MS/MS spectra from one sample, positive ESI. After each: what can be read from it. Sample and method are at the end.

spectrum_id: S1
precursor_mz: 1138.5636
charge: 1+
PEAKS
(85.0289, 264) C4H5O2+
(91.0395, 182) C3H7O3+
(127.0390, 290) C6H7O3+
(141.0181, 332) C6H5O4+
(145.0493, 447) C6H9O4+
(163.0598, 999) C6H11O5+
(321.0806, 153) C12H17O10+
(339.0919, 157) C12H19O11+
(423.3255, 414) C29H43O2+
(441.3351, 164) C29H45O3+
END
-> Likely formula C53H84O25 ([M+NH4]+, ion C53H88NO25+). Likely class: Prenol lipids. (p = 0.97). tR 294 s.

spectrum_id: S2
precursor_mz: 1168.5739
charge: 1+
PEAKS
(85.0288, 222) C4H5O2+
(91.0393, 167) C3H7O3+
(97.0286, 151) C5H5O2+
(127.0390, 268) C6H7O3+
(141.0180, 342) C6H5O4+
(145.0494, 455) C6H9O4+
(163.0598, 999) C6H11O5+
(321.0807, 129) C12H17O10+
(339.0919, 204) C12H19O11+
(471.3460, 241) C30H47O4+
END
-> Likely formula C54H86O26 ([M+NH4]+, ion C54H90NO26+). (p = 0.99). tR 286 s.

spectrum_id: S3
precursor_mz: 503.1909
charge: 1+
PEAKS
(71.0497, 591) C4H7O+
(85.0289, 999) C4H5O2+
(129.0544, 239) C6H9O3+
(311.0903, 78)
(325.1074, 265) C19H17O5+ (loss of C7H14O5)
(339.1222, 246) C20H19O5+ (loss of C6H12O5)
(356.1259, 78)
(357.1323, 578) C20H21O6+ (loss of C6H10O4)
(381.1324, 83) C22H21O6+ (loss of C4H10O4)
(423.1443, 71) C24H23O7+ (loss of C2H8O3)
END
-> The ion is C26H31O10+. (p = 0.99). tR 287 s.

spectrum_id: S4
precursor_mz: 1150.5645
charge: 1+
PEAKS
(97.0287, 283) C5H5O2+
(127.0390, 250) C6H7O3+
(133.0495, 100) C5H9O4+
(141.0182, 188) C6H5O4+
(145.0494, 117) C6H9O4+
(187.0599, 999) C8H11O5+
(205.0704, 648) C8H13O6+
(405.3147, 340) C29H41O+
(423.3243, 307)
(441.3341, 140)
END
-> Likely formula C54H84O25 ([M+NH4]+, ion C54H88NO25+). (p = 0.97). tR 314 s.

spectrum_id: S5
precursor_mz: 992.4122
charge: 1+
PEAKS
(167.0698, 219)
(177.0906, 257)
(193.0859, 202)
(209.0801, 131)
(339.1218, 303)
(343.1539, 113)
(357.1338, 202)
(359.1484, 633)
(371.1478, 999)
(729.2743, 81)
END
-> Unknown. tR 301 s.

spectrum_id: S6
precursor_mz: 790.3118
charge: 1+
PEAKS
(85.0288, 589) C4H5O2+
(105.0185, 698) C3H5O4+
(109.0283, 313) C6H5O2+
(127.0390, 999) C6H7O3+
(145.0494, 314) C6H9O4+
(163.0756, 285) C10H11O2+
(191.0700, 393) C11H11O3+
(207.1010, 337) C12H15O3+
(231.0493, 316) C9H11O7+
(331.1539, 261) C19H23O5+
END
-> Likely formula C35H48O19 ([M+NH4]+, ion C35H52NO19+). (p = 0.98). tR 278 s.

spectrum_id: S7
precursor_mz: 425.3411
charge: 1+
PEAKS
(161.1322, 163) C12H17+
(189.1636, 159) C14H21+
(193.1585, 107) C13H21O+
(199.1479, 122) C15H19+
(271.2056, 97) C19H27O+ (loss of C10H18O)
(273.2204, 198)
(285.2207, 238) C20H29O+ (loss of C9H16O)
(389.3194, 91) C29H41+ (loss of 2 H2O)
(407.3302, 551) C29H43O+ (loss of H2O)
(425.3407, 999) precursor
END
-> The ion is C29H45O2+. (p = 1.00). tR 297 s.

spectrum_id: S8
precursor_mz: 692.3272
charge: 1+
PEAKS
(149.0594, 39)
(163.0385, 24)
(167.0700, 999) C9H11O3+
(177.0543, 89) C10H9O3+
(181.0856, 190) C10H13O3+
(191.0697, 24)
(193.0856, 119) C11H13O3+
(209.0805, 330) C11H13O4+
(211.0961, 997) C11H15O4+
END
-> Likely formula C35H46O13 ([M+NH4]+, ion C35H50NO13+). (p = 0.96). tR 291 s.

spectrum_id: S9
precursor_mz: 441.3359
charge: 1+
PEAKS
(95.0857, 73) C7H11+
(189.1631, 71) C14H21+
(191.1790, 135) C14H23+
(201.1265, 79) C14H17O+
(253.1587, 69) C18H21O+ (loss of C11H24O2)
(377.3200, 263) C28H41+ (loss of CH2O2 + H2O)
(397.1824, 264)
(405.3145, 999) C29H41O+ (loss of 2 H2O)
(423.3251, 447) C29H43O2+ (loss of H2O)
(441.3339, 778) precursor
END
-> The ion is C29H45O3+. (p = 0.99). tR 307 s.

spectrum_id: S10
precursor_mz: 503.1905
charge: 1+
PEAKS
(85.0289, 186) C4H5O2+
(137.0595, 999) C8H9O2+
(161.0595, 173) C10H9O2+
(163.0751, 121) C10H11O2+
(175.0751, 542) C11H11O2+
(199.0749, 177) C13H11O2+
(279.1009, 152) C18H15O3+
(291.1013, 228) C19H15O3+
(311.1273, 317) C19H19O4+ (loss of C7H12O6)
(323.1272, 382) C20H19O4+ (loss of C6H12O6)
END
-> The ion is C26H31O10+. (p = 1.00). tR 284 s.

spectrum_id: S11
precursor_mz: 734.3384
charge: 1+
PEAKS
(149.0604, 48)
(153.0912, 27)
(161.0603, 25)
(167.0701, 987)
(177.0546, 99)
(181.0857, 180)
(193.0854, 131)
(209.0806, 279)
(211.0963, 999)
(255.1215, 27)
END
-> No confident match or formula. tR 300 s.

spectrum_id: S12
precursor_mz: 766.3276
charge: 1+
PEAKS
(167.0705, 37)
(177.0909, 82) C11H13O2+
(191.0697, 39)
(193.0860, 98) C11H13O3+
(221.1176, 29)
(339.1222, 342) C20H19O5+
(340.1319, 30)
(359.1480, 193) C20H23O6+
(371.1487, 999) C21H23O6+
(650.0619, 23)
END
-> Likely formula C37H48O16 ([M+NH4]+, ion C37H52NO16+). Likely class: 2-arylbenzofuran flavonoids. (p = 0.94). tR 300 s.

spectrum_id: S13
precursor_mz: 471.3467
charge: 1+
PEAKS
(189.1634, 221) C14H21+
(191.1791, 999) C14H23+
(199.1478, 386) C15H19+
(201.1632, 170) C15H21+
(203.1791, 377) C15H23+
(217.1586, 378) C15H21O+
(245.1531, 231) C16H21O2+
(263.1638, 259) C16H23O3+
(453.3363, 175) C30H45O3+ (loss of H2O)
(471.3460, 437) precursor
END
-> The ion is C30H47O4+. (p = 1.00). tR 286 s.

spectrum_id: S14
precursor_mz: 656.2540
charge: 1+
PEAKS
(85.0290, 61) C4H5O2+
(127.0394, 75) C6H7O3+
(167.0705, 78) C9H11O3+
(181.0855, 132) C10H13O3+
(189.0914, 126) C12H13O2+
(193.0861, 61) C11H13O3+
(317.1375, 145) C18H21O5+
(343.1531, 170) C20H23O5+
(361.1641, 999) C20H25O6+
(373.1663, 82)
END
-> Likely formula C30H38O15 ([M+NH4]+, ion C30H42NO15+). Likely class: 2-arylbenzofuran flavonoids. (p = 0.97). tR 279 s.
Structure candidates for C30H38O15 [M+NH4]+, most likely first: COc1cc(C2Oc3c(OC)cc(CCCO)cc3C2COC2OC(COC(=O)CC(=O)O)C(O)C(O)C2O)cc(OC)c1O (in silico), p=0.12; something else, p=0.88

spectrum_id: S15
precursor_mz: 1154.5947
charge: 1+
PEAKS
(85.0288, 219) C4H5O2+
(91.0392, 157) C3H7O3+
(127.0391, 241) C6H7O3+
(141.0181, 329) C6H5O4+
(145.0494, 449) C6H9O4+
(163.0598, 999) C6H11O5+
(321.0817, 158) C12H17O10+
(339.0923, 157) C12H19O11+
(421.3460, 236) C30H45O+
(439.3556, 167)
END
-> Likely formula C54H88O25 ([M+NH4]+, ion C54H92NO25+). (p = 0.96). tR 297 s.

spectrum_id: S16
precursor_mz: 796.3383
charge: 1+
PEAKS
(167.0697, 132) C9H11O3+
(181.0853, 61) C10H13O3+
(193.0849, 110)
(209.0810, 259) C11H13O4+
(327.1219, 83) C19H19O5+
(339.1224, 307) C20H19O5+
(340.9849, 56) C5H9O17+
(359.1486, 540) C20H23O6+
(371.1480, 999) C21H23O6+
(521.1173, 66)
END
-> Likely formula C38H50O17 ([M+NH4]+, ion C38H54NO17+). (p = 0.91). tR 290 s.

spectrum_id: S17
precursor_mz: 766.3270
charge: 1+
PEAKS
(85.0288, 29)
(153.0546, 50) C8H9O3+
(299.0920, 32)
(299.1247, 32)
(327.1223, 214) C19H19O5+
(341.1388, 36)
(345.1327, 500) C19H21O6+
(357.1336, 31)
(359.1482, 999) C20H23O6+
(371.1496, 71) C21H23O6+
END
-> Likely formula C37H48O16 ([M+NH4]+, ion C37H52NO16+). Likely class: 2-arylbenzofuran flavonoids. (p = 0.94). tR 284 s.

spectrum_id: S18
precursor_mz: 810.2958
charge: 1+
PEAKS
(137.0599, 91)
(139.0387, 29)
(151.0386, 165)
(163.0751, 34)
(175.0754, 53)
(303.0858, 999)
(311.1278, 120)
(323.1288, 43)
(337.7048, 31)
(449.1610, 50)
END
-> Unassigned. tR 312 s.

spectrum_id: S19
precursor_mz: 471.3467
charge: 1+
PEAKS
(95.0859, 183) C7H11+
(189.1635, 295) C14H21+
(191.1791, 999) C14H23+
(199.1479, 366) C15H19+
(201.1633, 170) C15H21+
(203.1799, 300) C15H23+
(217.1590, 323) C15H21O+
(245.1532, 198) C16H21O2+
(263.1640, 172) C16H23O3+
(471.3471, 397) precursor
END
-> The ion is C30H47O4+. Likely class: Prenol lipids. (p = 1.00). tR 287 s.

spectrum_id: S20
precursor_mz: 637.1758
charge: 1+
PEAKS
(69.0340, 111) C4H5O+
(83.0495, 29)
(111.0444, 42) C6H7O2+
(129.0546, 195) C6H9O3+
(158.8548, 30)
(189.0759, 62) C8H13O5+
(236.2510, 34)
(287.0544, 999) C15H11O6+
(363.9037, 29)
(500.7815, 33)
END
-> Likely formula C29H32O16 ([M+H]+, ion C29H33O16+). Likely class: Flavonoids. (p = 0.98). tR 280 s.

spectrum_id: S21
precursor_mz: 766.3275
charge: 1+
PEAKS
(167.0699, 47) C9H11O3+
(177.0907, 135) C11H13O2+
(193.0859, 110) C11H13O3+
(221.1187, 36)
(327.1226, 32)
(339.1219, 363) C20H19O5+
(343.1546, 35)
(345.1343, 34)
(359.1480, 220) C20H23O6+
(371.1483, 999) C21H23O6+
END
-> Likely formula C37H48O16 ([M+NH4]+, ion C37H52NO16+). Likely class: 2-arylbenzofuran flavonoids. (p = 0.95). tR 292 s.

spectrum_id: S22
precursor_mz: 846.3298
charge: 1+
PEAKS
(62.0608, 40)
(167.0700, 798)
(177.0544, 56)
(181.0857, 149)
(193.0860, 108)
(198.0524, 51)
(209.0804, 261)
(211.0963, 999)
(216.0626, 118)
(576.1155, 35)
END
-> Not annotated. tR 286 s.

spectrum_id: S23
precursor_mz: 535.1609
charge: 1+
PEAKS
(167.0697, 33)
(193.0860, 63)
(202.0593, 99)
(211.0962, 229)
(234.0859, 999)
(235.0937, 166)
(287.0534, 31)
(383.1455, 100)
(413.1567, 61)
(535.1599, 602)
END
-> Unassigned. tR 302 s.

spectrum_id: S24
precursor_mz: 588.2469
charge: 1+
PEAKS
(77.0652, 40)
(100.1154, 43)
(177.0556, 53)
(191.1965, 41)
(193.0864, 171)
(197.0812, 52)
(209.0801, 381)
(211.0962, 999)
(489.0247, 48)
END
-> Unknown. tR 295 s.

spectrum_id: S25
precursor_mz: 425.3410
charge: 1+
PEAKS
(161.1322, 139) C12H17+
(185.1325, 74) C14H17+
(189.1636, 106) C14H21+
(193.1585, 91) C13H21O+
(199.1476, 125) C15H19+
(217.1945, 75) C16H25+
(273.2210, 188) C19H29O+ (loss of C10H16O)
(285.2214, 192) C20H29O+ (loss of C9H16O)
(407.3307, 459) C29H43O+ (loss of H2O)
(425.3407, 999) precursor
END
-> The ion is C29H45O2+. (p = 1.00). tR 298 s.

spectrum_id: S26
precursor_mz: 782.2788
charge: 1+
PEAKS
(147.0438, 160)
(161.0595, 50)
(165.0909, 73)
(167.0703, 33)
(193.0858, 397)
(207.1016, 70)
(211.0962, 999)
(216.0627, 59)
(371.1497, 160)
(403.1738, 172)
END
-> No annotation. tR 301 s.

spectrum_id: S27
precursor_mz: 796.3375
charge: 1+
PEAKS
(94.0167, 49)
(181.0858, 83) C10H13O3+
(209.0806, 358) C11H13O4+
(306.8416, 52)
(327.1209, 164)
(337.6797, 89)
(359.1480, 999) C20H23O6+
(371.1478, 161) C21H23O6+
(390.7853, 53)
END
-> Likely formula C38H50O17 ([M+NH4]+, ion C38H54NO17+). (p = 0.95). tR 285 s.

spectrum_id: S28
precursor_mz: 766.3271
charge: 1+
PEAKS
(167.0705, 59) C9H11O3+
(177.0907, 124) C11H13O2+
(193.0858, 107) C11H13O3+
(221.1172, 32)
(339.1219, 486) C20H19O5+
(340.1318, 41)
(341.1388, 37)
(343.1529, 45) C20H23O5+
(359.1480, 321) C20H23O6+
(371.1482, 999) C21H23O6+
END
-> Likely formula C37H48O16 ([M+NH4]+, ion C37H52NO16+). (p = 0.94). tR 299 s.

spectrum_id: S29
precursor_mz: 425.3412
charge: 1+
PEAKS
(95.0857, 106) C7H11+
(161.1326, 122) C12H17+
(189.1638, 185) C14H21+
(193.1585, 146) C13H21O+
(271.2047, 148)
(273.2206, 198) C19H29O+ (loss of C10H16O)
(285.2208, 235) C20H29O+ (loss of C9H16O)
(337.6917, 120)
(407.3305, 511) C29H43O+ (loss of H2O)
(425.3412, 999) precursor
END
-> The ion is C29H45O2+. (p = 1.00). tR 303 s.

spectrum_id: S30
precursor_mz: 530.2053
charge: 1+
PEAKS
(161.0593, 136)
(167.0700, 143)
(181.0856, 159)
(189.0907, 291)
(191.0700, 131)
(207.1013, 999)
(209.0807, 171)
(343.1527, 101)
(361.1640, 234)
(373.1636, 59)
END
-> Not annotated. tR 283 s.

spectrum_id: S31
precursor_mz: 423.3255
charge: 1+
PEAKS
(95.0860, 61) C7H11+
(135.1169, 40) C10H15+
(173.1323, 40) C13H17+
(189.1635, 57) C14H21+
(201.1272, 110) C14H17O+
(203.1428, 104) C14H19O+
(203.1789, 61) C15H23+
(215.1429, 94) C15H19O+
(405.3145, 227) C29H41O+ (loss of H2O)
(423.3251, 999) precursor
END
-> The ion is C29H43O2+. (p = 1.00). tR 306 s.

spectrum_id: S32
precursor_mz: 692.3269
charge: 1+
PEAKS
(149.0592, 45) C9H9O2+
(167.0701, 981) C9H11O3+
(177.0542, 98) C10H9O3+
(181.0858, 185) C10H13O3+
(193.0856, 126) C11H13O3+
(209.0805, 365) C11H13O4+
(211.0962, 999) C11H15O4+
(255.1229, 25)
END
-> Likely formula C35H46O13 ([M+NH4]+, ion C35H50NO13+). (p = 0.96). tR 288 s.

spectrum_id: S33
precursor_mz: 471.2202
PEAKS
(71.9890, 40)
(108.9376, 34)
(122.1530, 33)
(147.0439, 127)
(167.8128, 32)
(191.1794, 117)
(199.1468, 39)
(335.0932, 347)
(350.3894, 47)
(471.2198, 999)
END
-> No confident match or formula. tR 304 s.

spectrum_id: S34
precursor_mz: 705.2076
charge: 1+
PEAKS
(85.0289, 173) C4H5O2+
(91.0395, 99) C3H7O3+
(97.0286, 341) C5H5O2+
(127.0389, 396) C6H7O3+
(141.0181, 417) C6H5O4+
(145.0494, 195) C6H9O4+
(159.0286, 87) C6H7O5+
(163.0598, 391) C6H11O5+
(187.0599, 999) C8H11O5+
(205.0705, 423) C8H13O6+
END
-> The ion is C26H41O22+. Likely class: Organooxygen compounds. (p = 0.96). tR 299 s.

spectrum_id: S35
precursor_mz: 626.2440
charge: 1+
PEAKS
(137.0596, 122) C8H9O2+
(151.0756, 36)
(163.0751, 567) C10H11O2+
(177.0907, 999) C11H13O2+
(195.1009, 40) C11H15O3+
(221.1169, 294) C13H17O3+
(287.1276, 38)
(311.1260, 42)
(331.1537, 79) C19H23O5+
(343.1543, 51) C20H23O5+
END
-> Likely formula C29H36O14 ([M+NH4]+, ion C29H40NO14+). (p = 0.90). tR 298 s.
Structure candidates for C29H36O14 [M+NH4]+, most likely first: COc1cc(C2Oc3c(OC)cc(CCCO)cc3C2COC2OC(COC(=O)CC(=O)O)C(O)C(O)C2O)ccc1O (in silico), p=0.19; something else, p=0.81

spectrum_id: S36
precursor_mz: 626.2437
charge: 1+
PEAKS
(85.0289, 101) C4H5O2+
(127.0390, 146) C6H7O3+
(137.0597, 134) C8H9O2+
(151.0751, 215) C9H11O2+
(189.0909, 86) C12H13O2+
(285.1122, 74) C17H17O4+
(287.1272, 264) C17H19O4+
(313.1426, 259) C19H21O4+
(331.1533, 999) C19H23O5+
(343.1537, 188) C20H23O5+
END
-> Likely formula C29H36O14 ([M+NH4]+, ion C29H40NO14+). (p = 0.94). tR 282 s.
Structure candidates for C29H36O14 [M+NH4]+, most likely first: COc1cc(C2Oc3c(OC)cc(CCCO)cc3C2COC2OC(COC(=O)CC(=O)O)C(O)C(O)C2O)ccc1O (in silico), p=0.21; something else, p=0.79

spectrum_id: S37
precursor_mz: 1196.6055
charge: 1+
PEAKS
(85.0288, 251) C4H5O2+
(91.0393, 143) C3H7O3+
(97.0287, 128) C5H5O2+
(127.0389, 256) C6H7O3+
(141.0181, 288) C6H5O4+
(145.0494, 467) C6H9O4+
(159.0288, 150) C6H7O5+
(163.0599, 999) C6H11O5+
(421.3469, 309) C30H45O+
(439.3575, 204) C30H47O2+
END
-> Likely formula C56H90O26 ([M+NH4]+, ion C56H94NO26+). Likely class: Prenol lipids. (p = 0.98). tR 311 s.

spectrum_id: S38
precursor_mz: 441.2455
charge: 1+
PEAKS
(193.0492, 56) C10H9O4+
(201.0368, 125) C6H10NaO6+
(203.0525, 95) C6H12NaO6+
(234.9704, 6)
(261.1826, 69) C15H26NaO2+ (loss of C6H12O6)
(263.1980, 162) C15H28NaO2+ (loss of C6H10O6)
(337.6920, 10)
(337.7284, 7)
(360.4002, 8)
(441.2455, 999) precursor
END
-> Likely formula C21H38O8 ([M+Na]+, ion C21H38NaO8+). (p = 0.97). tR 291 s.

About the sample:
Organism or sample type: Camellia japonica
Acquired on: Orbitrap Fusion
Sample: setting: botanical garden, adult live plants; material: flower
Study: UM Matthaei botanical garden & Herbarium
Keywords: Plant peptides
Repository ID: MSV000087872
